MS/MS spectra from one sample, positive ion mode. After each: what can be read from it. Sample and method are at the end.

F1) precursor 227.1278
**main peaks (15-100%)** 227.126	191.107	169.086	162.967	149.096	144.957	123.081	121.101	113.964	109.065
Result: Ion C12H19O4+, likely [M+H]+ of C12H18O4; structure open. Eluted at 22 s.
Annotated peaks: 109.065 C7H9O+ | 149.096 C10H13O+ loss of C2H6O3 | 169.086 C9H13O3+ loss of C3H6O | 191.107 C12H15O2+ loss of 2 H2O | 227.126 precursor

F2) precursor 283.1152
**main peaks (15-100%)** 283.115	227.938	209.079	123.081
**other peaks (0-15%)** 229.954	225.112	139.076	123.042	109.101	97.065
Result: Ion C12H20NaO6+, likely [M+Na]+ of C12H20O6; structure open. Eluted at 21 s.
Annotated peaks: 97.065 C6H9O+ | 109.101 C8H13+ | 139.076 C8H11O2+ | 209.079 C9H14NaO4+ loss of C3H6O2 | 225.112 C12H17O4+ loss of H3NaO2 | 283.115 precursor
Possible structures for C12H20O6 [M+Na]+ (probability): 1,2,3-tripropanoylglycerol, CCC(=O)OCC(COC(=O)CC)OC(=O)CC (0.17) | 1-[2,3-bis(2-oxopropoxy)propoxy]propan-2-one, CC(=O)COCC(COCC(C)=O)OCC(C)=O (0.06) | Cinbotolide D, CC1C(=O)OC(C)(C2OC(C)(O)C(O)C2C)C1O (0.06) | none of these (0.71)

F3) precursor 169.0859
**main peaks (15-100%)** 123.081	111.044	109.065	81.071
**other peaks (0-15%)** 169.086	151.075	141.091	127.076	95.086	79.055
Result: Ion C9H13O3+, likely [M+H]+ of C9H12O3; structure open. Eluted at 50 s.
Annotated peaks: 79.055 C6H7+ loss of C3H6O3 | 81.071 C6H9+ loss of C3H4O3 | 109.065 C7H9O+ loss of C2H4O2 | 111.044 C6H7O2+ loss of C3H6O | 127.076 C7H11O2+ loss of C2H2O | 169.086 precursor
Possible structures for C9H12O3 [M+H]+ (probability): 3-methyl-2-(3-oxobutyl)-2H-furan-5-one, CC(=O)CCC1OC(=O)C=C1C (0.27) | 3,5-dimethyl-5-(2-oxopropyl)furan-2-one, CC(=O)CC1(C)C=C(C)C(=O)O1 (0.14) | CC(=O)CCC1=C(C)COC1=O (in silico) (0.05) | none of these (0.54)

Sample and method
Instrument: Q Exactive
This injection: method: C18 reverse phase, ESI positive, Q Exactive, microflow; run type: blank
Dataset: 09182020 Mouse diet study microflow
Repository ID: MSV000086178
